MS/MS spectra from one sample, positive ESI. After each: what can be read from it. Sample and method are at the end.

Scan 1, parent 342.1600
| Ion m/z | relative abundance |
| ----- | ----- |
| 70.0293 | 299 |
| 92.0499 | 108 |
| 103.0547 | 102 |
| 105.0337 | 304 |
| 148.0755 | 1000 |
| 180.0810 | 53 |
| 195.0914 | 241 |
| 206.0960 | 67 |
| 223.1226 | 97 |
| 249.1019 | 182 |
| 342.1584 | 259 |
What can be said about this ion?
Best ion formula, uncertain: C22H20N3O+. Confidence 0.51. tR 275 s.
Annotated peaks: 342.1584 C22H20N3O+ precursor; 249.1019 C16H13N2O+ (C6H7N lost); 223.1226 C15H15N2+; 206.0960 C15H12N+; 195.0914 C13H11N2+; 180.0810 C13H10N+; 148.0755 C9H10NO+; 105.0337 C7H5O+; 103.0547 C8H7+; 92.0499 C6H6N+; 70.0293 C3H4NO+

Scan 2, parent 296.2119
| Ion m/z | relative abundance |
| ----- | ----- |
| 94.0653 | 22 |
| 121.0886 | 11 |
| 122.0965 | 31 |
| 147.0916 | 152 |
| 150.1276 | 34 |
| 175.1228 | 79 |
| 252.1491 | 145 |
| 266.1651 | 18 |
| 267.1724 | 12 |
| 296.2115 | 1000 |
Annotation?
Likely formula C19H25N3 ([M+H]+, ion C19H26N3+). Confidence 1.00. tR 293 s.
Annotated peaks: 296.2115 C19H26N3+ precursor; 266.1651 C17H20N3+ (C2H6 lost); 252.1491 C16H18N3+ (C3H8 lost); 175.1228 C11H15N2+; 150.1276 C10H16N+; 147.0916 C9H11N2+; 122.0965 C8H12N+; 94.0653 C6H8N+
Structure candidates for C19H25N3 [M+H]+, most likely first: CCNc1ccc(C(=N)c2ccc(N(CC)CC)cc2)cc1 (in silico) (0.17); CCN(CC)c1ccc(C(=N)c2ccc(N(C)C)cc2)cc1 (0.11); something else (0.72)

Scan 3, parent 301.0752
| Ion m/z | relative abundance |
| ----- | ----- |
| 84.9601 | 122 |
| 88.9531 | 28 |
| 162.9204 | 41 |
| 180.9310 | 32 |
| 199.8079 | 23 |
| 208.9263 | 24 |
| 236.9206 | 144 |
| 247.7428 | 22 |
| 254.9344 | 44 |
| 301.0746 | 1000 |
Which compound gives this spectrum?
Unknown. tR 294 s.

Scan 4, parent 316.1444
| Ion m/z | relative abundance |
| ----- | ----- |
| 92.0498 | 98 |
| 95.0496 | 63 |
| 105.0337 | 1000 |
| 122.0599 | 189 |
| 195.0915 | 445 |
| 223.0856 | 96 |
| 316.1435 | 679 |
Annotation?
Likely formula C20H17N3O ([M+H]+, ion C20H18N3O+). Class: Benzene and substituted derivatives. Confidence 1.00. tR 298 s.
Annotated peaks: 316.1435 C20H18N3O+ precursor; 195.0915 C13H11N2+; 122.0599 C7H8NO+; 105.0337 C7H5O+; 95.0496 C6H7O+; 92.0498 C6H6N+
Structure candidates for C20H17N3O [M+H]+, most likely first: N-(N,N'-diphenylcarbamimidoyl)benzamide, O=C(NC(=Nc1ccccc1)Nc1ccccc1)c1ccccc1 (0.48); something else (0.52)

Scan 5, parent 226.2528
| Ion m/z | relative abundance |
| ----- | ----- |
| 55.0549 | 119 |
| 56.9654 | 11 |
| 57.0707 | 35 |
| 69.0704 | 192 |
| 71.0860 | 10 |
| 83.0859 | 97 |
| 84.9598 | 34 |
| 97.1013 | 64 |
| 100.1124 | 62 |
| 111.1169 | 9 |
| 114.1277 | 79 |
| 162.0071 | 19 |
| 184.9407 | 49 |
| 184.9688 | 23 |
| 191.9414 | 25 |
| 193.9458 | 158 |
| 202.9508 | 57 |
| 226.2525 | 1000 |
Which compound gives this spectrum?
Likely formula C15H31N ([M+H]+, ion C15H32N+). Confidence 0.94. tR 303 s.
Annotated peaks: 226.2525 C15H32N+ precursor; 114.1277 C7H16N+; 111.1169 C8H15+; 100.1124 C6H14N+; 97.1013 C7H13+; 83.0859 C6H11+; 71.0860 C5H11+; 69.0704 C5H9+; 57.0707 C4H9+; 55.0549 C4H7+

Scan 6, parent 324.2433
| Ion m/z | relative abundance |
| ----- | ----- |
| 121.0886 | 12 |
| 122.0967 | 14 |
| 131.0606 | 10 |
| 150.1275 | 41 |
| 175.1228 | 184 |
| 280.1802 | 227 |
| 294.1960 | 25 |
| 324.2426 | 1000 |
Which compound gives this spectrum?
Composition C21H30N3+; not identified further. Class: Benzene and substituted derivatives. Confidence 0.91. tR 324 s.
Annotated peaks: 324.2426 C21H30N3+ precursor; 294.1960 C19H24N3+ (C2H6 lost); 280.1802 C18H22N3+ (C3H8 lost); 175.1228 C11H15N2+; 150.1275 C10H16N+; 131.0606 C8H7N2+; 122.0967 C8H12N+

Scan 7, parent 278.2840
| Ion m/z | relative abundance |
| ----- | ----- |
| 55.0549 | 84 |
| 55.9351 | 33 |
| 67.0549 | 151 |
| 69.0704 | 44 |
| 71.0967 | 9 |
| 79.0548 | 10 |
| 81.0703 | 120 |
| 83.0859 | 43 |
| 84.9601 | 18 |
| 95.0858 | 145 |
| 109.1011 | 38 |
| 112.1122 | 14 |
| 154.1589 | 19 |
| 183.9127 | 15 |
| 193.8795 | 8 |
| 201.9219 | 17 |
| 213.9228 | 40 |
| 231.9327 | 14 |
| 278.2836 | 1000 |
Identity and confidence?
Likely formula C19H35N ([M+H]+, ion C19H36N+). Confidence 0.96. tR 347 s.
Annotated peaks: 278.2836 C19H36N+ precursor; 154.1589 C10H20N+; 112.1122 C7H14N+; 109.1011 C8H13+; 95.0858 C7H11+; 83.0859 C6H11+; 81.0703 C6H9+; 79.0548 C6H7+; 69.0704 C5H9+; 67.0549 C5H7+; 55.0549 C4H7+
Structure candidates for C19H35N [M+H]+, most likely first: 277D 2,5-Pyrrolidine trans, C=CCCCCCCCC1CCC(CCCCC=C)N1 (0.30); C=CCCCCCCCC1CCC2CCCCC(C)N12 (0.09); Perhexiline, C1CCC(C(CC2CCCCN2)C2CCCCC2)CC1 (0.06); something else (0.55)

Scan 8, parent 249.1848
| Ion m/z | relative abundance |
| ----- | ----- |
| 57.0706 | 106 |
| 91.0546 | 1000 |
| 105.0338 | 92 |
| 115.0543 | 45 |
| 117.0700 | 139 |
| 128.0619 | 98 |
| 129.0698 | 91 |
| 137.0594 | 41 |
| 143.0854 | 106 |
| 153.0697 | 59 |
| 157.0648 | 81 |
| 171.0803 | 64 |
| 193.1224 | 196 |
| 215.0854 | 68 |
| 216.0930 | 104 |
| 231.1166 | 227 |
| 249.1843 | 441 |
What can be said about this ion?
Likely formula C16H24O2 ([M+H]+, ion C16H25O2+). Confidence 0.93. tR 388 s.
Annotated peaks: 249.1843 C16H25O2+ precursor; 193.1224 C12H17O2+ (C4H8 lost); 137.0594 C8H9O2+; 129.0698 C10H9+; 117.0700 C9H9+; 115.0543 C9H7+; 105.0338 C7H5O+; 91.0546 C7H7+; 57.0706 C4H9+

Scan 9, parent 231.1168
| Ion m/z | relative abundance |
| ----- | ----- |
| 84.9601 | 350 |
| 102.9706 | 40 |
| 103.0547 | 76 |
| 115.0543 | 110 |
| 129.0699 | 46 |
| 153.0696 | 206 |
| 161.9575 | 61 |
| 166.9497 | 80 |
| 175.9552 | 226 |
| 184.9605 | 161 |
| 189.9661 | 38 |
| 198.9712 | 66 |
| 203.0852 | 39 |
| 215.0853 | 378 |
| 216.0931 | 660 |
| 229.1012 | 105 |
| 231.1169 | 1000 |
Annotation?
Composition C18H15+; not identified further. Confidence 1.00. tR 389 s.
Annotated peaks: 231.1169 C18H15+ precursor; 216.0931 C17H12+•; 215.0853 C17H11+ (CH4 lost); 203.0852 C16H11+ (C2H4 lost); 153.0696 C12H9+ (C6H6 lost); 129.0699 C10H9+; 115.0543 C9H7+; 103.0547 C8H7+

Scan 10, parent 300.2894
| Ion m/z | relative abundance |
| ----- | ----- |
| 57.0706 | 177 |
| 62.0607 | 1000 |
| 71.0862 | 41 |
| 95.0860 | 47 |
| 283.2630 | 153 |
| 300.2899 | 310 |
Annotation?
Fragments are those of a N-acylethanolamine. Mass fits NAE 16:0, C18H37NO2, as [M+H]+. Branching and the place of the chain on the backbone are not determined. tR 443 s.
Annotated peaks: 300.2899 C18H38NO2+ precursor; 283.2630 C18H35O2+ (NH3 lost); 95.0860 C7H11+; 71.0862 C5H11+; 62.0607 C2H8NO+; 57.0706 C4H9+

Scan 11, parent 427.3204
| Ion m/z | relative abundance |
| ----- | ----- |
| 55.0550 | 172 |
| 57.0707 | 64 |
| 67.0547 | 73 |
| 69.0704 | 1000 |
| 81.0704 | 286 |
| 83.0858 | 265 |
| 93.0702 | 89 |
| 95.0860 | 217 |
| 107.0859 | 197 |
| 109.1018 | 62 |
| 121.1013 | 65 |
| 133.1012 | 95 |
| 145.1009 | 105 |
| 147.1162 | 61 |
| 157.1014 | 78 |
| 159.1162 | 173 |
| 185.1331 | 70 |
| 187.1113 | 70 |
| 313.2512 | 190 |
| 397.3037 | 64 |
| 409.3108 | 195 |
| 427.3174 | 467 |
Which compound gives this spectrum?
Composition C28H43O3+; not identified further. Confidence 1.00. tR 472 s.
Annotated peaks: 427.3174 C28H43O3+ precursor; 409.3108 C28H41O2+ (H2O lost); 187.1113 C13H15O+; 185.1331 C14H17+; 159.1162 C12H15+; 157.1014 C12H13+; 147.1162 C11H15+; 145.1009 C11H13+; 133.1012 C10H13+; 121.1013 C9H13+; 109.1018 C8H13+; 107.0859 C8H11+; 95.0860 C7H11+; 93.0702 C7H9+; 83.0858 C6H11+; 81.0704 C6H9+; 69.0704 C5H9+; 67.0547 C5H7+; 57.0707 C4H9+; 55.0550 C4H7+
Structure candidates for C28H42O3 [M+H]+, most likely first: 5,8-Epidioxyergosta-6,9(11),22-trien-3-ol, CC(C)C(C)C=CC(C)C1CCC2C34C=CC5(CC(O)CCC5(C)C3=CCC12C)OO4 (0.11); something else (0.89)

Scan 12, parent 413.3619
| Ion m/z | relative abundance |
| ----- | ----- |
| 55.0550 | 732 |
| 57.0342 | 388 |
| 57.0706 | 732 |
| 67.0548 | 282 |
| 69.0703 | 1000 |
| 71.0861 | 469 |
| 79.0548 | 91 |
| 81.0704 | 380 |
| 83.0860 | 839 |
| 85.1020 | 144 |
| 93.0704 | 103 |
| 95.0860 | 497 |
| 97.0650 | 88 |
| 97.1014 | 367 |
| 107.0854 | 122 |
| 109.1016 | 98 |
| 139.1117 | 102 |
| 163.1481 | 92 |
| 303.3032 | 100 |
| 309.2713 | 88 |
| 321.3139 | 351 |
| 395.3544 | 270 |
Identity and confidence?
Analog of MG 18:0; mass difference +54.0470, +C4H6. So [M+H]+ of C25H48O4. The formula is firmer than the structure. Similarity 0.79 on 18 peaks. tR 473 s.
Annotated peaks: 395.3544 C25H47O3+ (H2O lost); 163.1481 C12H19+; 139.1117 C9H15O+; 109.1016 C8H13+; 107.0854 C8H11+; 97.1014 C7H13+; 95.0860 C7H11+; 93.0704 C7H9+; 85.1020 C6H13+; 83.0860 C6H11+; 81.0704 C6H9+; 79.0548 C6H7+; 71.0861 C5H11+; 69.0703 C5H9+; 67.0548 C5H7+; 57.0706 C4H9+; 57.0342 C3H5O+; 55.0550 C4H7+

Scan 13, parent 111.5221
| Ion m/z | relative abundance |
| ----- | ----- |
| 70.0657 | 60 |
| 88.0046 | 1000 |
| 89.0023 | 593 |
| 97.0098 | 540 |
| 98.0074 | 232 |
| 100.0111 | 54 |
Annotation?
No annotation. tR 486 s.

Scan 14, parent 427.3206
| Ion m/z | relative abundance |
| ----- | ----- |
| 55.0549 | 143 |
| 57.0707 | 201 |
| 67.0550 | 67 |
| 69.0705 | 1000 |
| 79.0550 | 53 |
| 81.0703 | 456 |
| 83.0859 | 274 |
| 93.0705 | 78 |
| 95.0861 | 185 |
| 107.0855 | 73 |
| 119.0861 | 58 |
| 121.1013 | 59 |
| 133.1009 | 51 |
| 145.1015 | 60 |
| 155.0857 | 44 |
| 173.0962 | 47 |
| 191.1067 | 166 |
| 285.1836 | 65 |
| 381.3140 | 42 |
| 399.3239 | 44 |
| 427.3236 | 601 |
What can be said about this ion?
Composition C28H43O3+; not identified further. Class: Steroids and steroid derivatives. Confidence 1.00. tR 502 s.
Annotated peaks: 427.3236 C28H43O3+ precursor; 191.1067 C12H15O2+; 173.0962 C12H13O+; 155.0857 C12H11+; 145.1015 C11H13+; 133.1009 C10H13+; 121.1013 C9H13+; 119.0861 C9H11+; 107.0855 C8H11+; 95.0861 C7H11+; 93.0705 C7H9+; 83.0859 C6H11+; 81.0703 C6H9+; 79.0550 C6H7+; 69.0705 C5H9+; 67.0550 C5H7+; 57.0707 C4H9+; 55.0549 C4H7+

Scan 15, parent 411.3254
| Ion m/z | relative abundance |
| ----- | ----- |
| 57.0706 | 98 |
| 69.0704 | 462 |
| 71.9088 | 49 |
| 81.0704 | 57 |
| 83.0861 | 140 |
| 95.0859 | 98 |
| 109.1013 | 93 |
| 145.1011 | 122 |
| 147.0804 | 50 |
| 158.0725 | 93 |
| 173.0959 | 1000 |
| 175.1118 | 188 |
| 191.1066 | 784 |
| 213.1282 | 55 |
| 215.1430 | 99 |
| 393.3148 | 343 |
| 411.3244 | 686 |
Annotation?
Composition C28H43O2+; not identified further. Class: Steroids and steroid derivatives. Confidence 1.00. tR 503 s.
Annotated peaks: 411.3244 C28H43O2+ precursor; 393.3148 C28H41O+ (H2O lost); 215.1430 C15H19O+; 213.1282 C15H17O+; 191.1066 C12H15O2+; 175.1118 C12H15O+; 173.0959 C12H13O+; 147.0804 C10H11O+; 145.1011 C11H13+; 109.1013 C8H13+; 95.0859 C7H11+; 83.0861 C6H11+; 81.0704 C6H9+; 69.0704 C5H9+; 57.0706 C4H9+

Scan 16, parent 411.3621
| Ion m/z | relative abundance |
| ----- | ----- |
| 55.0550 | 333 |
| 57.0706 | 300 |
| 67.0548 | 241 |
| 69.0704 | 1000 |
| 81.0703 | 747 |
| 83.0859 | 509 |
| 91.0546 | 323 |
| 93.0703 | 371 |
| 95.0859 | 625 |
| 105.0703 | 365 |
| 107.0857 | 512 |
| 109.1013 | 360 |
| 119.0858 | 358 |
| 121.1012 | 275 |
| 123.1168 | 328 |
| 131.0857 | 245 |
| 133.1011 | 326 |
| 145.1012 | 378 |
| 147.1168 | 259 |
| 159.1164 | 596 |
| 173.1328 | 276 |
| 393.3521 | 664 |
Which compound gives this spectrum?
Level 3: related to the [M+H]+ ion of ergocalciferol, C=C1CCC(O)CC1=CC=C1CCCC2(C)C1CCC2C(C)C=CC(C)C(C)C, with +CH2 (+14.0157 Da). That gives C29H46O ([M+H]+). Probably one more CH2 (methylated form or homolog); the site is not known. tR 525 s.
Annotated peaks: 393.3521 C29H45+ (H2O lost); 173.1328 C13H17+; 159.1164 C12H15+; 147.1168 C11H15+; 145.1012 C11H13+; 133.1011 C10H13+; 131.0857 C10H11+; 123.1168 C9H15+; 121.1012 C9H13+; 119.0858 C9H11+; 109.1013 C8H13+; 107.0857 C8H11+; 105.0703 C8H9+; 95.0859 C7H11+; 93.0703 C7H9+; 91.0546 C7H7+; 83.0859 C6H11+; 81.0703 C6H9+; 69.0704 C5H9+; 67.0548 C5H7+; 57.0706 C4H9+; 55.0550 C4H7+

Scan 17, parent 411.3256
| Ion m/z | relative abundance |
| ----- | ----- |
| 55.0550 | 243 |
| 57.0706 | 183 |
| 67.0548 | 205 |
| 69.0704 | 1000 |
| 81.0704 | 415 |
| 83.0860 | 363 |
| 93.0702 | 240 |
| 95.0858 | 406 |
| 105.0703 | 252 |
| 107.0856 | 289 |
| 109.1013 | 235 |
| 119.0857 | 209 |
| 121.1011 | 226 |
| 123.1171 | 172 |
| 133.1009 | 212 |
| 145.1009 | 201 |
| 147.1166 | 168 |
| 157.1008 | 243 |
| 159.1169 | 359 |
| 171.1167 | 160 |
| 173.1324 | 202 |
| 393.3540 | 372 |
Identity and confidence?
Composition C28H43O2+; not identified further. Confidence 1.00. tR 528 s.
Annotated peaks: 173.1324 C13H17+; 171.1167 C13H15+; 159.1169 C12H15+; 157.1008 C12H13+; 147.1166 C11H15+; 145.1009 C11H13+; 133.1009 C10H13+; 123.1171 C9H15+; 121.1011 C9H13+; 119.0857 C9H11+; 109.1013 C8H13+; 107.0856 C8H11+; 105.0703 C8H9+; 95.0858 C7H11+; 93.0702 C7H9+; 83.0860 C6H11+; 81.0704 C6H9+; 69.0704 C5H9+; 67.0548 C5H7+; 57.0706 C4H9+; 55.0550 C4H7+
Structure candidates for C28H44O3 [M+H-H2O]+, most likely first: Ergosterol peroxide, CC(C)C(C)C=CC(C)C1CCC2C1(C)CCC1C23C=CC2(CC(O)CCC12C)OO3 (0.22); something else (0.78)

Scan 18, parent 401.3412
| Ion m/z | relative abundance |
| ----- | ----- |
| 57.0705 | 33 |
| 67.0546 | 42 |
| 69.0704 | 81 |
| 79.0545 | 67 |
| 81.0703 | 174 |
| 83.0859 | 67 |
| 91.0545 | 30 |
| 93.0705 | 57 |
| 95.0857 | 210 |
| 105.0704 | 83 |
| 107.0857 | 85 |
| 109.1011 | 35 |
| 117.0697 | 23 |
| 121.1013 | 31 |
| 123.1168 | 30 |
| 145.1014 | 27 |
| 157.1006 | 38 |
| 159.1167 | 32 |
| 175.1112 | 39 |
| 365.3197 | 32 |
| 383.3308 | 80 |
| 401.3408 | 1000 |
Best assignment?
[M+H]+ of C27H44O2. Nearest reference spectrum 7-Oxocholesterol, CC(C)CCCC(C)C1CCC2C3C(=O)C=C4CC(O)CCC4(C)C3CCC12C; the fit is partial, so an isomer is as likely. Belongs to Steroids and steroid derivatives. tR 533 s.
Annotated peaks: 401.3408 C27H45O2+ precursor; 383.3308 C27H43O+ (H2O lost); 175.1112 C12H15O+; 159.1167 C12H15+; 157.1006 C12H13+; 145.1014 C11H13+; 123.1168 C9H15+; 121.1013 C9H13+; 109.1011 C8H13+; 107.0857 C8H11+; 105.0704 C8H9+; 95.0857 C7H11+; 93.0705 C7H9+; 91.0545 C7H7+; 83.0859 C6H11+; 81.0703 C6H9+; 79.0545 C6H7+; 69.0704 C5H9+; 67.0546 C5H7+; 57.0705 C4H9+

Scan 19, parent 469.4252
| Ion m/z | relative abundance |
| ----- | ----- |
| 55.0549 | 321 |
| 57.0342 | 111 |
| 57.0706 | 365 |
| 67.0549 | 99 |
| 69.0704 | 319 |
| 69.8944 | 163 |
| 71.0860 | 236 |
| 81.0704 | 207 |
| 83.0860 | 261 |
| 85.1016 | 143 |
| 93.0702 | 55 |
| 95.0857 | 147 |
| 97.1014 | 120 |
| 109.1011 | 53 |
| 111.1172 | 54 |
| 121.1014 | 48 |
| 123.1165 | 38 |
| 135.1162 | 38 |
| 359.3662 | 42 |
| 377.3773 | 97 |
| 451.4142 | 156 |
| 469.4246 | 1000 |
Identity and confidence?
Composition C29H57O4+; not identified further. Class: Glycerolipids. Confidence 0.99. tR 543 s.
Annotated peaks: 469.4246 C29H57O4+ precursor; 451.4142 C29H55O3+ (H2O lost); 377.3773 C26H49O+ (C3H8O3 lost); 359.3662 C26H47+; 135.1162 C10H15+; 123.1165 C9H15+; 121.1014 C9H13+; 111.1172 C8H15+; 109.1011 C8H13+; 97.1014 C7H13+; 95.0857 C7H11+; 93.0702 C7H9+; 85.1016 C6H13+; 83.0860 C6H11+; 81.0704 C6H9+; 71.0860 C5H11+; 69.0704 C5H9+; 67.0549 C5H7+; 57.0706 C4H9+; 57.0342 C3H5O+; 55.0549 C4H7+

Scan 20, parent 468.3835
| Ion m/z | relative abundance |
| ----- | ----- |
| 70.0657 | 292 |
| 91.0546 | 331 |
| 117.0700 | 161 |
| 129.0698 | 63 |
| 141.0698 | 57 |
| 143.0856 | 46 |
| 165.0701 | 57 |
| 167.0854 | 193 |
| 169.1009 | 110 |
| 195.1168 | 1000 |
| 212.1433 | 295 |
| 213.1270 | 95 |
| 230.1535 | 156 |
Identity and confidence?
Best ion formula, uncertain: C31H50NO2+. Confidence 0.74. tR 549 s.
Annotated peaks: 230.1535 C15H20NO+; 213.1270 C15H17O+; 212.1433 C15H18N+; 195.1168 C15H15+; 169.1009 C13H13+; 167.0854 C13H11+; 165.0701 C13H9+; 143.0856 C11H11+; 141.0698 C11H9+; 129.0698 C10H9+; 117.0700 C9H9+; 91.0546 C7H7+; 70.0657 C4H8N+

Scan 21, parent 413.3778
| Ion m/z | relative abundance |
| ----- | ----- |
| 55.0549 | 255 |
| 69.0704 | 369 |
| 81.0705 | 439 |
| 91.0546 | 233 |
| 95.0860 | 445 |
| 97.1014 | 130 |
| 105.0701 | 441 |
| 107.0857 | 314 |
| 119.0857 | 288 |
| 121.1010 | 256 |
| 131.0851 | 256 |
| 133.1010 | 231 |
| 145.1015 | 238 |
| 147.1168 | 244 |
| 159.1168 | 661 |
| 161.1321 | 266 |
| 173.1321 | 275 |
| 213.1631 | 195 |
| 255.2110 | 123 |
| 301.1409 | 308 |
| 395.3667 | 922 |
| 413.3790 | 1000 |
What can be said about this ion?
Composition C29H49O+; not identified further. Class: Steroids and steroid derivatives. Confidence 1.00. tR 553 s.
Annotated peaks: 413.3790 C29H49O+ precursor; 395.3667 C29H47+ (H2O lost); 255.2110 C19H27+; 173.1321 C13H17+; 161.1321 C12H17+; 159.1168 C12H15+; 147.1168 C11H15+; 145.1015 C11H13+; 133.1010 C10H13+; 131.0851 C10H11+; 121.1010 C9H13+; 119.0857 C9H11+; 107.0857 C8H11+; 105.0701 C8H9+; 97.1014 C7H13+; 95.0860 C7H11+; 91.0546 C7H7+; 81.0705 C6H9+; 69.0704 C5H9+; 55.0549 C4H7+

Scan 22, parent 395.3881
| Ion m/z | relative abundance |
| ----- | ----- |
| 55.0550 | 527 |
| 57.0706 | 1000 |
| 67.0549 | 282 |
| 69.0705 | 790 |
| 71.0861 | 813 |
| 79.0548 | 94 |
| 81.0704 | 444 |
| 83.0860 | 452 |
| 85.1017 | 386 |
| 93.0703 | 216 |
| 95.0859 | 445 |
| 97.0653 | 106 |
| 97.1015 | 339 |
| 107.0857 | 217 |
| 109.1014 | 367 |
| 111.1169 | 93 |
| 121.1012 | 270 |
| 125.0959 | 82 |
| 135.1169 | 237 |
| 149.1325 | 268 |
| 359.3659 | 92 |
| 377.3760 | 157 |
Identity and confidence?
Composition C26H51O2+; not identified further. Class: Fatty Acyls. Confidence 0.99. tR 568 s.
Annotated peaks: 149.1325 C11H17+; 135.1169 C10H15+; 125.0959 C8H13O+; 121.1012 C9H13+; 111.1169 C8H15+; 109.1014 C8H13+; 107.0857 C8H11+; 97.1015 C7H13+; 97.0653 C6H9O+; 95.0859 C7H11+; 93.0703 C7H9+; 85.1017 C6H13+; 83.0860 C6H11+; 81.0704 C6H9+; 79.0548 C6H7+; 71.0861 C5H11+; 69.0705 C5H9+; 67.0549 C5H7+; 57.0706 C4H9+; 55.0550 C4H7+

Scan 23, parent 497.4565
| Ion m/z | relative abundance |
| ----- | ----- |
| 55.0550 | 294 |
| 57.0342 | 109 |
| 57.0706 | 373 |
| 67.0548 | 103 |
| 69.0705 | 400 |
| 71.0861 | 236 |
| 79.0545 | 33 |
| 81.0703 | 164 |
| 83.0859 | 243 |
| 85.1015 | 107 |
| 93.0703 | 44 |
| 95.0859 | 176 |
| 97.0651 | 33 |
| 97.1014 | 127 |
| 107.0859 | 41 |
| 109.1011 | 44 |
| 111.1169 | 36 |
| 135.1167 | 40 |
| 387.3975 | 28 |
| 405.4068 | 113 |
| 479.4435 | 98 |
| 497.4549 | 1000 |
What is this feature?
Composition C31H61O4+; not identified further. Confidence 0.98. tR 580 s.
Annotated peaks: 497.4549 C31H61O4+ precursor; 387.3975 C28H51+; 135.1167 C10H15+; 111.1169 C8H15+; 109.1011 C8H13+; 107.0859 C8H11+; 97.1014 C7H13+; 97.0651 C6H9O+; 95.0859 C7H11+; 93.0703 C7H9+; 85.1015 C6H13+; 83.0859 C6H11+; 81.0703 C6H9+; 79.0545 C6H7+; 71.0861 C5H11+; 69.0705 C5H9+; 67.0548 C5H7+; 57.0706 C4H9+; 57.0342 C3H5O+; 55.0550 C4H7+

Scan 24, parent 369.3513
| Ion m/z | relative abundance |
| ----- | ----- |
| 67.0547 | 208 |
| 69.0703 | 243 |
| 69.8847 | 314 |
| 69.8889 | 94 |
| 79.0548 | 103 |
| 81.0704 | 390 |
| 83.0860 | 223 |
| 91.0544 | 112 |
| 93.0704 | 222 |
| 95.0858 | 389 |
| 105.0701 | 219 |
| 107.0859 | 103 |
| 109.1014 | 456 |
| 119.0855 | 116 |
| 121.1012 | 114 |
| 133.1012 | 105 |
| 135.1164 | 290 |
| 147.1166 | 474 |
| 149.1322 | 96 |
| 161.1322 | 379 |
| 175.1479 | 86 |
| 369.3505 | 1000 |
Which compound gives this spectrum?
Composition C27H45+; not identified further. Class: Steroids and steroid derivatives. Confidence 1.00. tR 626 s.
Annotated peaks: 369.3505 C27H45+ precursor; 175.1479 C13H19+; 161.1322 C12H17+; 149.1322 C11H17+; 147.1166 C11H15+; 135.1164 C10H15+; 133.1012 C10H13+; 121.1012 C9H13+; 119.0855 C9H11+; 109.1014 C8H13+; 107.0859 C8H11+; 105.0701 C8H9+; 95.0858 C7H11+; 93.0704 C7H9+; 91.0544 C7H7+; 83.0860 C6H11+; 81.0704 C6H9+; 79.0548 C6H7+; 69.0703 C5H9+; 67.0547 C5H7+

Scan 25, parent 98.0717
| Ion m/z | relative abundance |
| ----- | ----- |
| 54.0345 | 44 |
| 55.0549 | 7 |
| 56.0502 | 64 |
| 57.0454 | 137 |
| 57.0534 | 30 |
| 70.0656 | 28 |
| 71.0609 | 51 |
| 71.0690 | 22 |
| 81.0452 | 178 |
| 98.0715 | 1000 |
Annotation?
No confident match or formula. tR 693 s.

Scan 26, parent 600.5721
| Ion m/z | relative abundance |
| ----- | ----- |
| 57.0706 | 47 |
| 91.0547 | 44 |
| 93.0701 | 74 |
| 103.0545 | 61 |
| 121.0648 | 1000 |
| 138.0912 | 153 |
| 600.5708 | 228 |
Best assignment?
Composition C40H74NO2+; not identified further. Class: Phenols. Confidence 1.00. tR 700 s.
Annotated peaks: 600.5708 C40H74NO2+ precursor; 138.0912 C8H12NO+; 121.0648 C8H9O+; 103.0545 C8H7+; 93.0701 C7H9+; 91.0547 C7H7+; 57.0706 C4H9+

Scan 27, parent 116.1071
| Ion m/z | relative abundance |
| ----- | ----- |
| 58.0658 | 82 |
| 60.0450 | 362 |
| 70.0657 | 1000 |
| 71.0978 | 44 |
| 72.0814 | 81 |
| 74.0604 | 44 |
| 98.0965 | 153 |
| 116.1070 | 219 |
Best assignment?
Composition C6H14NO+; not identified further. Confidence 1.00. tR 704 s.
Annotated peaks: 116.1070 C6H14NO+ precursor; 98.0965 C6H12N+ (H2O lost); 74.0604 C3H8NO+ (C3H6 lost); 72.0814 C4H10N+ (C2H4O lost); 70.0657 C4H8N+ (C2H6O lost); 60.0450 C2H6NO+ (C4H8 lost); 58.0658 C3H8N+ (C3H6O lost)

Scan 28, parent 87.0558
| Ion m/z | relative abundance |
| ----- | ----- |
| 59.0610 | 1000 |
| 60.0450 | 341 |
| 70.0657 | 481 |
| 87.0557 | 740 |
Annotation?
Likely formula C3H6N2O ([M+H]+, ion C3H7N2O+). Class: Carboxylic acids and derivatives. Confidence 0.94. tR 725 s.
Annotated peaks: 87.0557 C3H7N2O+ precursor; 60.0450 C2H6NO+ (HCN lost); 59.0610 C2H7N2+ (CO lost)
Structure candidates for C3H6N2O [M+H]+, most likely first: N-methanimidoyl-N-methylformamide, CN(C=N)C=O (0.36); 3-aminoazetidin-2-one, NC1CNC1=O (0.07); N-(methyliminomethyl)formamide, CN=CNC=O (0.05); something else (0.52)

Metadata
Mass spectrometer: Q Exactive Plus
Study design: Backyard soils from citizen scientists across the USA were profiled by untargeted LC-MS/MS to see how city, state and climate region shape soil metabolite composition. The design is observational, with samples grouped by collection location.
Sample metadata: method: C18 reverse phase, positive mode, Q Exactive Plus; extract: methanol/dichloromethane/ethyl acetate/acetonitrile 1:1:1:1; setting: city: McLoud; material: backyard soil; state: OK
Project: Universtiy of Oklahoma USA soils 2019
